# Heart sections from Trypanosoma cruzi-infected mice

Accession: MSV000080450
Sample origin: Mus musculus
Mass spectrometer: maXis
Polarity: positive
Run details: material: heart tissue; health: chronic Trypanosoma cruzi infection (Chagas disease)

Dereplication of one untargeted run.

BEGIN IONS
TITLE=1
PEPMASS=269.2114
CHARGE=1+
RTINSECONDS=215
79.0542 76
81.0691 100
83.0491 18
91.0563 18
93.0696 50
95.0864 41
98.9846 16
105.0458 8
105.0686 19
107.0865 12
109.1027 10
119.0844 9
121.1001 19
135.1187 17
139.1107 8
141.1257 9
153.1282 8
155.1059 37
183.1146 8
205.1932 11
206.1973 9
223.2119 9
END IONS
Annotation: Fragments: 95.0864 C7H11+, 93.0696 C7H9+, 81.0691 C6H9+, 79.0542 C6H7+. Ion formula C16H29O3+; adduct and structure open.

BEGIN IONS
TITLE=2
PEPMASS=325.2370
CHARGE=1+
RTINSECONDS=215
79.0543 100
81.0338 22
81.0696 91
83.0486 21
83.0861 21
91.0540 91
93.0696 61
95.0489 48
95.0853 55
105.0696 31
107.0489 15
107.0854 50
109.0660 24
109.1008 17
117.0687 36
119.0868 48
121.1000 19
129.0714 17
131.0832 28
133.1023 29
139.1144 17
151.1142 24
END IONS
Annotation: Ion formula C19H33O4+; adduct and structure open.

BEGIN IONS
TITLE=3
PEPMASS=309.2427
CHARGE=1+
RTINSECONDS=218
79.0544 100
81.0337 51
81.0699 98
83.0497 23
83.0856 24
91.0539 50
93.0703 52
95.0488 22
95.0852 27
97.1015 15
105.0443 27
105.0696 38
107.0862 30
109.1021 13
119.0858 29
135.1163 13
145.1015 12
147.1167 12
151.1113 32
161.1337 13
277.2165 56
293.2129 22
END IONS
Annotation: Assigned ions: 277.2165 C18H29O2+, 93.0703 C7H9+, 81.0699 C6H9+, 79.0544 C6H7+. Ion formula C19H33O3+; adduct and structure open. Class: Fatty Acyls.

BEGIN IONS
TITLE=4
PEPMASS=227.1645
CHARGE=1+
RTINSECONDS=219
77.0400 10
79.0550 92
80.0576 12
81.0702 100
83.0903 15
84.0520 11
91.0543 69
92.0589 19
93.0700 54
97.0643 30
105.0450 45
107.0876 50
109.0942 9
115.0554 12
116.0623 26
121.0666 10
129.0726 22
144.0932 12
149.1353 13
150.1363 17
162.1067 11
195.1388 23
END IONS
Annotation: Main product ions: 91.0543 C7H7+, 81.0702 C6H9+, 79.0550 C6H7+. Ion formula C13H23O3+; adduct and structure open.

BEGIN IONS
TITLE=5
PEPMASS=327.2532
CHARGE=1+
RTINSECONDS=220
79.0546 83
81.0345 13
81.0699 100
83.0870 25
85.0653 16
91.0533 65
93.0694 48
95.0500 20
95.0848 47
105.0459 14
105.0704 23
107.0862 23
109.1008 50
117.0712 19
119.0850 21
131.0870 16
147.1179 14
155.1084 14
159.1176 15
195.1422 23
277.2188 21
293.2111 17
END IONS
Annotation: Main product ions: 81.0699 C6H9+, 79.0546 C6H7+. Ion formula C19H35O4+; adduct and structure open.

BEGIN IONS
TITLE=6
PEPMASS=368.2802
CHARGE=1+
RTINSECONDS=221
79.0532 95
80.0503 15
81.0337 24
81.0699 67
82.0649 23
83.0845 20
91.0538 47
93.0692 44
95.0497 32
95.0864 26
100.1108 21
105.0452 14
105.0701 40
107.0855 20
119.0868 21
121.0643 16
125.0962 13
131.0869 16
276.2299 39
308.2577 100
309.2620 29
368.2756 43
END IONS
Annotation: Fragment formulas: 308.2577 C19H34NO2+, 91.0538 C7H7+, 81.0699 C6H9+, 79.0532 C6H7+. Ion formula C21H38NO4+; adduct and structure open.

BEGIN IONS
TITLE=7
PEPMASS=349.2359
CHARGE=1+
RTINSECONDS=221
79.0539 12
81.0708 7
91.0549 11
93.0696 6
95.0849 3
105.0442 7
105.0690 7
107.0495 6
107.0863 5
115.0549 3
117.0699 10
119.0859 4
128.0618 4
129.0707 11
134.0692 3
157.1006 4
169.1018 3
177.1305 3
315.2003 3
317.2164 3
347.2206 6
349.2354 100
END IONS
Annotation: Ion formula C19H34NaO4+; adduct and structure open. This ion alone may not settle the call.

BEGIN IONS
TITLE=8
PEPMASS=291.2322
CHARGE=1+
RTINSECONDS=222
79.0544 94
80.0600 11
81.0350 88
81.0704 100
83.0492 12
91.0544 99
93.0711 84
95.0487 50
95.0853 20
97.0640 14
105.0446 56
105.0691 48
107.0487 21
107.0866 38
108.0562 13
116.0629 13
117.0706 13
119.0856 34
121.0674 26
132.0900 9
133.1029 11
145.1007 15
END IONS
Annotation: Ion formula C19H31O2+; adduct and structure open.

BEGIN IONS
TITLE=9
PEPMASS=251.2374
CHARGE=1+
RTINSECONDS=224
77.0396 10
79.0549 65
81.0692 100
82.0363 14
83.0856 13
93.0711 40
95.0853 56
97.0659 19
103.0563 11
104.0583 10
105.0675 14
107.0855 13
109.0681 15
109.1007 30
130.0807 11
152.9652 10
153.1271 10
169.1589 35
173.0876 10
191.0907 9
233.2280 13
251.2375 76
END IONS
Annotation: Peaks explained: 95.0853 C7H11+, 93.0711 C7H9+, 81.0692 C6H9+, 79.0549 C6H7+. Ion formula C17H31O+; adduct and structure open.

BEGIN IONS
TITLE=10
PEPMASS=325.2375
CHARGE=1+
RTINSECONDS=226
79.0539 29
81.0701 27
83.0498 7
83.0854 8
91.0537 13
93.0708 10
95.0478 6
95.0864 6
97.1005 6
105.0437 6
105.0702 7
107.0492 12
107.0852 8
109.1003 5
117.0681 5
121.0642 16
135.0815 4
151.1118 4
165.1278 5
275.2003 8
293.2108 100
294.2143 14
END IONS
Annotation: Main product ions: 293.2108 C18H29O3+, 121.0642 C8H9O+, 81.0701 C6H9+, 79.0539 C6H7+. Ion C19H33O4+, likely [M+H]+ of C19H32O4; structure open. Class: Fatty Acyls.

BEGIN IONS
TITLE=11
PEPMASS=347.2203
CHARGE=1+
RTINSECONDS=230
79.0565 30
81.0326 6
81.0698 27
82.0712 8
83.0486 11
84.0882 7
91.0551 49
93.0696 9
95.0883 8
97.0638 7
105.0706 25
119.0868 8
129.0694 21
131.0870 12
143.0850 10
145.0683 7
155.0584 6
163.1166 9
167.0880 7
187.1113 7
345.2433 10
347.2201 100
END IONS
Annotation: Peaks explained: 131.0870 C10H11+, 129.0694 C10H9+, 105.0706 C8H9+, 91.0551 C7H7+, 83.0486 C5H7O+, 81.0698 C6H9+. Ion formula C21H31O4+; adduct and structure open.

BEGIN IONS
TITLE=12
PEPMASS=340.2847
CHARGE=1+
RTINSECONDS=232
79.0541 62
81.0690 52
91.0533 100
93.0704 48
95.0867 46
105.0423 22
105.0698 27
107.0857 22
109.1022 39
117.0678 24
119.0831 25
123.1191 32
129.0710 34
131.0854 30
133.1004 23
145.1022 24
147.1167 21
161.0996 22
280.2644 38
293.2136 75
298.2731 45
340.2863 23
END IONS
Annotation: Assigned ions: 298.2731 C18H36NO2+, 95.0867 C7H11+, 93.0704 C7H9+, 91.0533 C7H7+, 81.0690 C6H9+, 79.0541 C6H7+. Ion formula C20H38NO3+; adduct and structure open.

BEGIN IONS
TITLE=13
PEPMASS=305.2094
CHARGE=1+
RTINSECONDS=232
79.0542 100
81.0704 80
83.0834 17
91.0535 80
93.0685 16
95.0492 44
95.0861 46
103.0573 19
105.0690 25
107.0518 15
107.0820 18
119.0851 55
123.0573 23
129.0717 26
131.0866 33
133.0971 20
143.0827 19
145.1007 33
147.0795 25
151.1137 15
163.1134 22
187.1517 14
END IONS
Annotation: Ion formula C19H29O3+; adduct and structure open.

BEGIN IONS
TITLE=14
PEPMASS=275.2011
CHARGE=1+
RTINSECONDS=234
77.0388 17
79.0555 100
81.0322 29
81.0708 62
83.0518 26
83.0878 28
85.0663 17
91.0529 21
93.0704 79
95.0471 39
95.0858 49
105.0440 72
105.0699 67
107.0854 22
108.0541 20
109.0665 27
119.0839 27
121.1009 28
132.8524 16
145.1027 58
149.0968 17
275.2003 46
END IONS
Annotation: Ion formula C18H27O2+; adduct and structure open.
Candidates for C18H26O2 [M+H]+, with the chance of each: 40% Nandrolone, CC12CCC3C4CCC(=O)C=C4CCC3C1CCC2O | 60% other

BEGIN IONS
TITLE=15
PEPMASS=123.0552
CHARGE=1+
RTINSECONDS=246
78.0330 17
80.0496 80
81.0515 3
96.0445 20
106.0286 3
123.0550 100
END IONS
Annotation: [M+H]+ of C6H6N2O: Nicotinamide, NC(=O)c1cccnc1. Class: Pyridines and derivatives.
Candidates for C6H6N2O [M+H]+, with the chance of each: 90% Nicotinamide, NC(=O)c1cccnc1 | 10% other

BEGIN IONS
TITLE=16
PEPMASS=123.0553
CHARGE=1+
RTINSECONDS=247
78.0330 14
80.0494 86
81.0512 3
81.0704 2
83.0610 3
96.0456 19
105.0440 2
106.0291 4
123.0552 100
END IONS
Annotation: [M+H]+ of C6H6N2O: Nicotinamide, NC(=O)c1cccnc1. Class: Pyridines and derivatives.
Candidates for C6H6N2O [M+H]+, with the chance of each: 90% Nicotinamide, NC(=O)c1cccnc1 | 10% other

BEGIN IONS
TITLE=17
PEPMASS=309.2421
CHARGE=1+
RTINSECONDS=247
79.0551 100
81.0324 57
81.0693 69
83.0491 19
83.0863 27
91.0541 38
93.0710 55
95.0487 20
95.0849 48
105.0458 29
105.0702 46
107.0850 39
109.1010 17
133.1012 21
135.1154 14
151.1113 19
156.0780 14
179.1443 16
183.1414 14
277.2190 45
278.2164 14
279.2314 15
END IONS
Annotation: Ion formula C19H33O3+; adduct and structure open. Class: Fatty Acyls.

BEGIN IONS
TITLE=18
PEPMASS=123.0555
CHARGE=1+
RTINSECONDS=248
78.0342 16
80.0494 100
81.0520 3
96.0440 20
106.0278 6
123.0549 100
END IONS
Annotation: Fragment formulas: 106.0278 C6H4NO+, 96.0440 C5H6NO+, 80.0494 C5H6N+, 78.0342 C5H4N+. [M+H]+ of C6H6N2O: Nicotinamide, NC(=O)c1cccnc1. Class: Pyridines and derivatives.
Candidates for C6H6N2O [M+H]+, with the chance of each: 91% Nicotinamide, NC(=O)c1cccnc1 | 9% other

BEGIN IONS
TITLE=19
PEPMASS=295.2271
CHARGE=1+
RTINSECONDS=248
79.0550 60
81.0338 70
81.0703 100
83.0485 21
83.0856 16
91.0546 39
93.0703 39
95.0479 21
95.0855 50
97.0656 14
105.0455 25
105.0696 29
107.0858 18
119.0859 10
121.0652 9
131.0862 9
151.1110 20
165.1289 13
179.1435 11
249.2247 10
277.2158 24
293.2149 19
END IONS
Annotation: Ion formula probably C18H31O3+.

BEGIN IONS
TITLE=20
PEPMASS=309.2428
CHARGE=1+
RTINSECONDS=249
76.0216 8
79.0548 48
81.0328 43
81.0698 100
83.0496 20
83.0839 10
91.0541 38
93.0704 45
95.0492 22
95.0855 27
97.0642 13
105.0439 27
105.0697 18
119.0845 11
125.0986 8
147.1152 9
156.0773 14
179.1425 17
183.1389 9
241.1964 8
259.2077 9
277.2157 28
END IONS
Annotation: Ion formula C19H33O3+; adduct and structure open. Class: Fatty Acyls.

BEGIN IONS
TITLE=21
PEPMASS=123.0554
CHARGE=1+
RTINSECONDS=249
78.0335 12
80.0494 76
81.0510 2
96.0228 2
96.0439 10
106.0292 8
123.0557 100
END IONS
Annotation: Peaks explained: 96.0439 C5H6NO+, 80.0494 C5H6N+, 78.0335 C5H4N+. [M+H]+ of C6H6N2O: Nicotinamide, NC(=O)c1cccnc1. Class: Pyridines and derivatives.
Candidates for C6H6N2O [M+H]+, with the chance of each: 90% Nicotinamide, NC(=O)c1cccnc1 | 10% other

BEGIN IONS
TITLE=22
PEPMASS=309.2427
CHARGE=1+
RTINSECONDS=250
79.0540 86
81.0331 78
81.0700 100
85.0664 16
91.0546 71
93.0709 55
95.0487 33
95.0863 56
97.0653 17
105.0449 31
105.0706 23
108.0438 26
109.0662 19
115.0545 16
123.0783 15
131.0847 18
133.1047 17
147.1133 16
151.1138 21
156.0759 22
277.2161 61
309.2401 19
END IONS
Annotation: Fragment formulas: 81.0700 C6H9+, 81.0331 C5H5O+, 79.0540 C6H7+. Ion formula C19H33O3+; adduct and structure open. Class: Fatty Acyls.

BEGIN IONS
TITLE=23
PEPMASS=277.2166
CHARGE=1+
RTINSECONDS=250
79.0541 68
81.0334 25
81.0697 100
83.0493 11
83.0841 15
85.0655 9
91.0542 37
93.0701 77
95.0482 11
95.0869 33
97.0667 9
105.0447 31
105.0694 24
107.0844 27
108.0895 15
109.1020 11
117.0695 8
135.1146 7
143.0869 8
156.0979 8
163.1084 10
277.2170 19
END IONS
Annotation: Fragments: 107.0844 C8H11+, 95.0869 C7H11+, 93.0701 C7H9+, 91.0542 C7H7+, 81.0697 C6H9+, 79.0541 C6H7+. Ion formula C18H29O2+; adduct and structure open. Possibly an in-source product of 17.

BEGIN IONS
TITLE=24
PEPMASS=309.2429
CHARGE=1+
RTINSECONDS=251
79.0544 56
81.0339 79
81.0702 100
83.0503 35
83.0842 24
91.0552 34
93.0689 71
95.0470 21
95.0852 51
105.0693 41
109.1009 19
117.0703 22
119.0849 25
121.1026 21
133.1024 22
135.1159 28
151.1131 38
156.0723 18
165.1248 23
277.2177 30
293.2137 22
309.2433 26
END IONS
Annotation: Assigned ions: 81.0702 C6H9+, 81.0339 C5H5O+. Ion formula C19H33O3+; adduct and structure open. Class: Fatty Acyls.

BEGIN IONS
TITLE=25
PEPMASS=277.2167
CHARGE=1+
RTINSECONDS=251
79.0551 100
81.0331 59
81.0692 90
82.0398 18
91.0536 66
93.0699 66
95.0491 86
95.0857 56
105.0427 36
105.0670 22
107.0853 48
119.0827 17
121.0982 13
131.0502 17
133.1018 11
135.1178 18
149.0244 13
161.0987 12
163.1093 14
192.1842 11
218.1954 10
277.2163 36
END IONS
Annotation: Ion formula C18H29O2+; adduct and structure open.
